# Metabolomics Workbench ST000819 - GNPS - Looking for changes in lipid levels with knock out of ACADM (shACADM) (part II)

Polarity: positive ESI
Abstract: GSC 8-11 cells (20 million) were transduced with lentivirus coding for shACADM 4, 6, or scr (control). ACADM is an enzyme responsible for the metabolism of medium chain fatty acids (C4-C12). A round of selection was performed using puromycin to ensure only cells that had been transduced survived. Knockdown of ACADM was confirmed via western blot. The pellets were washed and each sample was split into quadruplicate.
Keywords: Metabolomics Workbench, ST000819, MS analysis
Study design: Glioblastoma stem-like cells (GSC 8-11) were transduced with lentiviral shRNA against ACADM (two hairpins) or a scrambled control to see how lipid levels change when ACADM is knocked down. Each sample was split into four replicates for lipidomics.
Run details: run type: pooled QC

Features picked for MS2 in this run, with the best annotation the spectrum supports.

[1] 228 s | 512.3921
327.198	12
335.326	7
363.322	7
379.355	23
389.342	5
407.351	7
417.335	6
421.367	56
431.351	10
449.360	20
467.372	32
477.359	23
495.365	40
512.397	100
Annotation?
Ion C29H54NO6+, likely [M+NH4]+ of C29H50O6; structure open.
Assigned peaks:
  512.397 precursor
  495.365 C29H51O6+ (NH3 lost)
  477.359 C29H49O5+ (H2O + NH3 lost)
  467.372 C28H51O5+ (CH3NO lost)
  449.360 C28H49O4+ (CH5NO2 lost)
  431.351 C28H47O3+ (CH7NO3 lost)
  421.367 C27H49O3+ (C2H5NO3 lost)
  417.335 C27H45O3+ (C2H9NO3 lost)
  407.351 C26H47O3+
  389.342 C26H45O2+
  379.355 C25H47O2+

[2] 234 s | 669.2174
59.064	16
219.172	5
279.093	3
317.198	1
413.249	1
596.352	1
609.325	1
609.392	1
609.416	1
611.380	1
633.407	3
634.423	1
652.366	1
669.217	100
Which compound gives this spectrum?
Unknown.

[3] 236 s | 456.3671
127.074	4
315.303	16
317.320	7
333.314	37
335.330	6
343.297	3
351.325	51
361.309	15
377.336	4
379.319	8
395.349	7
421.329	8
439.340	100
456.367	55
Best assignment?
Ion C26H50NO5+, likely [M+NH4]+ of C26H46O5; structure open.
Assigned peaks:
  456.367 precursor
  439.340 C26H47O5+ (NH3 lost)
  421.329 C26H45O4+ (H2O + NH3 lost)
  395.349 C25H47O3+ (CH3NO2 lost)
  379.319 C24H43O3+ (C2H7NO2 lost)
  361.309 C24H41O2+ (C2H9NO3 lost)
  351.325 C23H43O2+
  335.330 C23H43O+
  333.314 C23H41O+
  317.320 C23H41+
  315.303 C23H39+
Structure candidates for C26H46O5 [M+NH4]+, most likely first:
  CCCCCCCCCCCCCCCCCC=C1CC(CO)(COC(C)=O)OC1=O (0.46)
  something else (0.54)

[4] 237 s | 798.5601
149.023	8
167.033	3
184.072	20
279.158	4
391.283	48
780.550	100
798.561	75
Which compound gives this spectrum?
Ion C44H81NO9P+, likely [M+H]+ of C44H80NO9P; structure open.
Assigned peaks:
  798.561 precursor
  780.550 C44H79NO8P+ (H2O lost)
  391.283 C24H39O4+
  184.072 C5H15NO4P+
  149.023 C8H5O3+

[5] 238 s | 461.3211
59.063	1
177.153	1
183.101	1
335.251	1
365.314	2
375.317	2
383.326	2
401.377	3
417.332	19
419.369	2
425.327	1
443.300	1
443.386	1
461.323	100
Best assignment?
Ion C26H46NaO5+, likely [M+Na]+ of C26H46O5; structure open. Another ion of the same compound would help confirm this.
Assigned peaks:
  461.323 precursor
  417.332 C25H46NaO3+ (CO2 lost)
  383.326 C25H44NaO+ (CH2O4 lost)
  183.101 C10H15O3+

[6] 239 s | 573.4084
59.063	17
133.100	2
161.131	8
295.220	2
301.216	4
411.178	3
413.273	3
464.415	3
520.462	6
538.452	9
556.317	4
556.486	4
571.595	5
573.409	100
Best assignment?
Not annotated.

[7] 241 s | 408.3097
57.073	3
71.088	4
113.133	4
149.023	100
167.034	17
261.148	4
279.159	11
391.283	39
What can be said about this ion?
Ion C24H42NO4+, likely [M+NH4]+ of C24H38O4; structure open.
Assigned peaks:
  391.283 C24H39O4+ (NH3 lost)
  279.159 C16H23O4+
  167.034 C8H7O4+
  149.023 C8H5O3+
  113.133 C8H17+
Structure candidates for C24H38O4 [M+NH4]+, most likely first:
  Bis(2-ethylhexyl) terephthalate, CCCCC(CC)COC(=O)c1ccc(C(=O)OCC(CC)CCCC)cc1 (0.43)
  bis(2-ethylhexyl) benzene-1,3-dicarboxylate, CCCCC(CC)COC(=O)c1cccc(C(=O)OCC(CC)CCCC)c1 (0.05)
  something else (0.52)

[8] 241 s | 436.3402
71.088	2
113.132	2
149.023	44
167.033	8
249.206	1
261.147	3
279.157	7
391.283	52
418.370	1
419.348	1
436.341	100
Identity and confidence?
Ion C26H46NO4+, likely [M+NH4]+ of C26H42O4; structure open.
Assigned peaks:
  436.341 precursor
  391.283 C24H39O4+ (C2H7N lost)
  279.157 C16H23O4+
  167.033 C8H7O4+
  149.023 C8H5O3+
  113.132 C8H17+

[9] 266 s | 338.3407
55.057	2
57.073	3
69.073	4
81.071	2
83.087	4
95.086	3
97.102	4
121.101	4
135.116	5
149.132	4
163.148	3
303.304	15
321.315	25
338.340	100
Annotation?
The ion is C22H44NO+.
Assigned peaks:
  338.340 precursor
  321.315 C22H41O+ (NH3 lost)
  303.304 C22H39+ (H2O + NH3 lost)
  163.148 C12H19+
  149.132 C11H17+
  135.116 C10H15+
  121.101 C9H13+
  97.102 C7H13+
  95.086 C7H11+

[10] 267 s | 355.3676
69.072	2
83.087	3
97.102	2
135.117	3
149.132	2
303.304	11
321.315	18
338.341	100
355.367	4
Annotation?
Best ion formula, uncertain: C22H47N2O+.
Assigned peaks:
  355.367 precursor
  338.341 C22H44NO+ (NH3 lost)

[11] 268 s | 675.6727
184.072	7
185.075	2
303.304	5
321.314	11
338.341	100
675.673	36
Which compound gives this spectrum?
The ion is C44H87N2O2+.
Assigned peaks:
  675.673 precursor
  338.341 C22H44NO+
  321.314 C22H41O+
  303.304 C22H39+

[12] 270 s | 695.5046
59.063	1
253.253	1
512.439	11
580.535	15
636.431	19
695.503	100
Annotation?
[M+Na]+ of SM 32:2;O2, C37H73N2O6P.
Assigned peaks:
  695.503 precursor
  636.431 C34H64NNaO6P+ (C3H9N lost)

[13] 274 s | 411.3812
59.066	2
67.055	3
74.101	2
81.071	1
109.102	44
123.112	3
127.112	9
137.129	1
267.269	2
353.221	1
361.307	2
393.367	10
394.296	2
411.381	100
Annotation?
The ion is C26H51O3+. Another ion of the same compound would help confirm this.
Assigned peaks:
  411.381 precursor
  267.269 C18H35O+
  127.112 C8H15O+
  109.102 C8H13+
  67.055 C5H7+

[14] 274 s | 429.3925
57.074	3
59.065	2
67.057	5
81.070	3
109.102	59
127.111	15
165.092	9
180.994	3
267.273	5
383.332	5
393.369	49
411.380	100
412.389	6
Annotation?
Ion C26H53O4+, likely [M+H]+ of C26H52O4; structure open. Class: Fatty Acyls.
Assigned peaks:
  411.380 C26H51O3+ (H2O lost)
  127.111 C8H15O+
  109.102 C8H13+

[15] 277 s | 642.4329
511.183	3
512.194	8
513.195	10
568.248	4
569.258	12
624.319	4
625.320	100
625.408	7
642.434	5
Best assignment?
No confident match or formula.

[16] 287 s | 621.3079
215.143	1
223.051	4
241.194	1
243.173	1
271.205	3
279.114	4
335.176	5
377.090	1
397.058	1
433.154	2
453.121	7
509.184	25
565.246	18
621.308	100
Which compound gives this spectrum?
Ion C33H51O7P2+, likely [M+H]+ of C33H50O7P2; structure open.
Assigned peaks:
  621.308 precursor
  565.246 C29H43O7P2+ (C4H8 lost)
  509.184 C25H35O7P2+
  453.121 C21H27O7P2+
  433.154 C19H31O7P2+
  397.058 C17H19O7P2+
  271.205 C19H27O+
  223.051 C11H12O3P+
  215.143 C15H19O+
Structure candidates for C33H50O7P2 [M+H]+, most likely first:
  CC(C)(C)c1ccc(OP2OCC3(CO2)COP(=O)(Oc2ccc(C(C)(C)C)cc2C(C)(C)C)OC3)c(C(C)(C)C)c1 (0.30)
  CC(C)(C)c1ccc(OP2(=O)OCC3(CO2)COP(=O)(c2ccc(C(C)(C)C)cc2C(C)(C)C)OC3)c(C(C)(C)C)c1 (in silico) (0.04)
  something else (0.66)

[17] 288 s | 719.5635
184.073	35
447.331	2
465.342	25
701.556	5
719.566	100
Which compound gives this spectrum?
Ion C39H80N2O7P+, likely [M+H]+ of C39H79N2O7P; structure open.
Assigned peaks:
  719.566 precursor
  701.556 C39H78N2O6P+ (H2O lost)
  465.342 C23H50N2O5P+
  184.073 C5H15NO4P+

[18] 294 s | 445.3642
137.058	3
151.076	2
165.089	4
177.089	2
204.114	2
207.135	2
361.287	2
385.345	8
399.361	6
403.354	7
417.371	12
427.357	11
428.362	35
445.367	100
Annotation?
The ion is C29H49O3+.
Assigned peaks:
  445.367 precursor
  428.362 C29H48O2+•
  427.357 C29H47O2+ (H2O lost)
  417.371 C28H49O2+ (CO lost)
  403.354 C27H47O2+ (C2H2O lost)
  399.361 C28H47O+ (CH2O2 lost)
  385.345 C27H45O+ (C2H4O2 lost)
  361.287 C27H37+ (C2H12O3 lost)
  151.076 C9H11O2+
  137.058 C8H9O2+

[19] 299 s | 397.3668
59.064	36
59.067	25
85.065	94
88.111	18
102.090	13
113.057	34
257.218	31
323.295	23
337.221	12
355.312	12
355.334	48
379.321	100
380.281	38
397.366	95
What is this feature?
No confident match or formula.

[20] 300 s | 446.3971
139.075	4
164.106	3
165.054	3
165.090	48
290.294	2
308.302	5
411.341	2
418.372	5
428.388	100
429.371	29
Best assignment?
Best ion formula, uncertain: C29H52NO2+. Another ion of the same compound would help confirm this.
Assigned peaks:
  429.371 C29H49O2+ (NH3 lost)
  428.388 C29H50NO+ (H2O lost)
  165.090 C10H13O2+
  139.075 C8H11O2+

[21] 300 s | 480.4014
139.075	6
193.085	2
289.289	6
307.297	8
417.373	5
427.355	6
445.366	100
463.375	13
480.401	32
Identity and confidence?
Best ion formula, uncertain: C29H54NO4+.
Assigned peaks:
  480.401 precursor
  463.375 C29H51O4+ (NH3 lost)
  445.366 C29H49O3+ (H2O + NH3 lost)
  427.355 C29H47O2+ (2 H2O + NH3 lost)
  417.373 C28H49O2+ (CH5NO2 lost)
  307.297 C21H39O+
  289.289 C21H37+
  139.075 C8H11O2+

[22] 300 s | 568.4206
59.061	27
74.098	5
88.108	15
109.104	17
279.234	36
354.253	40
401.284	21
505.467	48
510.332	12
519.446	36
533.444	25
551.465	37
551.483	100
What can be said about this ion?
Unassigned.

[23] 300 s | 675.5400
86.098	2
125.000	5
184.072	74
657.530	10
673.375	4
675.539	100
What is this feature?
sphingomyelin; SM 32:1;O2; C37H75N2O6P; [M+H]+. Sum composition; the individual chains are not resolved.
Assigned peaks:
  675.539 precursor
  657.530 C37H74N2O5P+ (H2O lost)
  184.072 C5H15NO4P+
  125.000 C2H6O4P+

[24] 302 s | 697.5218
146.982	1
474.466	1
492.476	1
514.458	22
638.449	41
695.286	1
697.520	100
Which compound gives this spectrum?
[M+Na]+ of SM 32:1;O2, C37H75N2O6P.
Assigned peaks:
  697.520 precursor
  638.449 C34H66NNaO6P+ (C3H9N lost)

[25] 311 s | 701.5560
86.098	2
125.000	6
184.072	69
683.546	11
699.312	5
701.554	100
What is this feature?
Level 3: SM 34:2;O2 | C39H77N2O6P | [M+H]+. Sum composition; the individual chains are not resolved.
Assigned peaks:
  701.554 precursor
  683.546 C39H76N2O5P+ (H2O lost)
  184.072 C5H15NO4P+
  125.000 C2H6O4P+

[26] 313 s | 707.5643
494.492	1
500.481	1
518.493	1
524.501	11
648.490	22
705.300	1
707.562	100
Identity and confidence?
Not annotated.

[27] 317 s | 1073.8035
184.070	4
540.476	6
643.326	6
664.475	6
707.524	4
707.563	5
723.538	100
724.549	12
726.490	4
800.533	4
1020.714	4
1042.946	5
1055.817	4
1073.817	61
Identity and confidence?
Unassigned.

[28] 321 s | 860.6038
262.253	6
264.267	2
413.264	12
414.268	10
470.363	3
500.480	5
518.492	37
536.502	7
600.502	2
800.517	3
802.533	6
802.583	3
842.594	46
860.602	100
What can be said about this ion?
Ion C46H86NO13+, likely [M+H]+ of C46H85NO13; structure open.
Assigned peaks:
  860.602 precursor
  842.594 C46H84NO12+ (H2O lost)
  802.533 C42H76NO13+ (C4H10 lost)
  536.502 C34H66NO3+
  518.492 C34H64NO2+
  500.480 C34H62NO+
  470.363 C30H48NO3+
  414.268 C18H40NO9+
  264.267 C18H34N+
  262.253 C18H32N+

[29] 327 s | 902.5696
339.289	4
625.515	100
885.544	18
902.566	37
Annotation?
Ion C47H85NO13P+, likely [M+NH4]+ of C47H81O13P; structure open.
Assigned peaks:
  902.566 precursor
  885.544 C47H82O13P+ (NH3 lost)

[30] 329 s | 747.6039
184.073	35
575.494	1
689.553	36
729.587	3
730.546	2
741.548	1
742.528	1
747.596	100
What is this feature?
Unassigned.

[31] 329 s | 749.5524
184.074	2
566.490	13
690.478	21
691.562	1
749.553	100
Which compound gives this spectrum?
Ion C41H79N2NaO6P+, likely [M+Na]+ of C41H79N2O6P; structure open.
Assigned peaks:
  749.553 precursor
  690.478 C38H70NNaO6P+ (C3H9N lost)

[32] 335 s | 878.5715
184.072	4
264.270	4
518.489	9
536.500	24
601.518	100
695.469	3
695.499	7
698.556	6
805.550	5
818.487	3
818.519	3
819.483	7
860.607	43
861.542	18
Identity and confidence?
The ion is C45H85NO13P+. Class: Glycerophospholipids.
Assigned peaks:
  861.542 C45H82O13P+ (NH3 lost)
  698.556 C40H76NO8+
  695.499 C40H72O7P+
  601.518 C39H69O4+
  536.500 C34H66NO3+
  518.489 C34H64NO2+
  264.270 C18H34N+
  184.072 C5H15NO4P+

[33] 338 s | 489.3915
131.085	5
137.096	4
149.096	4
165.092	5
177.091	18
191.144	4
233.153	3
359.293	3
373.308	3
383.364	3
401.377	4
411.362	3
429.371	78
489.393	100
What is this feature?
The ion is C31H53O4+.
Assigned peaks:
  489.393 precursor
  429.371 C29H49O2+ (C2H4O2 lost)
  401.377 C28H49O+ (C3H4O3 lost)
  373.308 C25H41O2+
  233.153 C15H21O2+
  191.144 C13H19O+
  177.091 C11H13O2+
  165.092 C10H13O2+
  149.096 C10H13O+
  137.096 C9H13O+
  131.085 C10H11+
